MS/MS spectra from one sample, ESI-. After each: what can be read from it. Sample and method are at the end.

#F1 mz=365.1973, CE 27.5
[59.0139, 17] [C2H3O2-]  [65.0396, 29] [C5H5-]  [69.0346, 43] [C4H5O-]  [81.0347, 12] [C5H5O-]  [83.0503, 75] [C5H7O-]  [95.0501, 4] [C6H7O-]  [110.0377, 5]  [113.0246, 23] [C5H5O3-]  [120.9030, 3]  [123.0821, 8] [C8H11O-]  [127.0403, 21] [C6H7O3-]  [151.0768, 40] [C9H11O2-]  [193.0854, 4]  [201.0258, 7]  [203.1435, 10] [C14H19O-]  [221.1555, 6] [C14H21O2-]  [223.0973, 4]  [229.7519, 4]  [232.1460, 5]  [235.1699, 4]  [244.1462, 10]  [245.1536, 6]  [247.1706, 88] [C16H23O2-]  [248.1738, 6]  [259.1704, 8] [C17H23O2-]  [273.1494, 3]  [274.1567, 9]  [285.1866, 30] [C19H25O2- (CH4O4 lost)]  [288.1733, 6]  [291.1956, 8]  [303.1969, 100] [C19H27O3- (CH2O3 lost)]  [304.1989, 8]  [321.1707, 4] [C18H25O5- (C2H4O lost)]  [347.1865, 39] [C20H27O5- (H2O lost)]  [348.1892, 5]  [365.1952, 42] [precursor]
ID: Ion C20H29O6-, likely [M-H]- of C20H30O6; structure open. (p = 0.99).
Candidates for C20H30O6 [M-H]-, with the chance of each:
  9% CCC(=O)C1OC(O)(CCC2=CC(=O)OC2O)C2(C)CCCC(C)(C)C12
  4% CC1C(=O)C(O)C2C(C)(C)CCCC2(C)C1(O)CCC1=CC(=O)OC1O (in silico)
  87% other

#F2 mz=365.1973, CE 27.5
[59.0138, 45] [C2H3O2-]  [67.0189, 11] [C4H3O-]  [71.0139, 29] [C3H3O2-]  [71.0503, 6] [C4H7O-]  [73.0296, 4]  [85.0295, 2]  [87.0453, 2]  [93.0348, 2]  [95.0504, 23] [C6H7O-]  [122.0373, 3]  [136.0531, 4]  [141.0923, 11] [C8H13O2-]  [149.0606, 1]  [151.0766, 17] [C9H11O2-]  [152.0797, 1]  [191.0708, 1]  [197.0449, 1]  [197.1182, 1]  [205.0869, 3]  [217.1239, 2]  [217.1598, 2]  [223.0977, 100] [C12H15O4-]  [224.1011, 6]  [231.1391, 1]  [232.1108, 7]  [234.1239, 1]  [249.1499, 2]  [261.1495, 3]  [266.1515, 2]  [275.1652, 12] [C17H23O3- (C3H6O3 lost)]  [276.1685, 1]  [285.0412, 1]  [303.1972, 2]  [347.1869, 8] [C20H27O5- (H2O lost)]  [348.1897, 1]  [365.1973, 21] [precursor]
ID: Ion C20H29O6-, likely [M-H]- of C20H30O6; structure open. (p = 0.95).

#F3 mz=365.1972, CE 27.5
[59.0138, 12] [C2H3O2-]  [67.0188, 3] [C4H3O-]  [71.0139, 8] [C3H3O2-]  [71.0502, 3] [C4H7O-]  [73.0295, 2] [C3H5O2-]  [83.0503, 3] [C5H7O-]  [85.0295, 7] [C4H5O2-]  [85.0660, 1] [C5H9O-]  [87.0452, 2] [C4H7O2-]  [95.0504, 10] [C6H7O-]  [97.0293, 1] [C5H5O2-]  [123.0815, 1] [C8H11O-]  [127.0768, 2] [C7H11O2-]  [136.0530, 2] [C8H8O2-•]  [137.0975, 2] [C9H13O-]  [139.0403, 1] [C7H7O3-]  [139.0765, 1] [C8H11O2-]  [141.0924, 6] [C8H13O2-]  [149.0974, 2] [C10H13O-]  [151.0766, 8] [C9H11O2-]  [151.1132, 9] [C10H15O-]  [153.1281, 2] [C10H17O-]  [167.1078, 4] [C10H15O2-]  [205.0863, 1] [C12H13O3-]  [207.1395, 1] [C13H19O2-]  [217.1227, 1]  [223.0979, 12] [C12H15O4-]  [225.1494, 1] [C13H21O3-]  [231.1393, 1] [C15H19O2-]  [232.1105, 1] [C14H16O3-•]  [234.1265, 1]  [246.1263, 1]  [249.1505, 3] [C15H21O3-]  [257.1559, 3] [C17H21O2-]  [261.1497, 5] [C16H21O3-]  [365.1970, 100] [precursor]
ID: Ion C20H29O6-, likely [M-H]- of C20H30O6; structure open. (p = 0.92).

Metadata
Organism listed for the study: Leonurus japonicus
Instrument: Q Exactive
Study: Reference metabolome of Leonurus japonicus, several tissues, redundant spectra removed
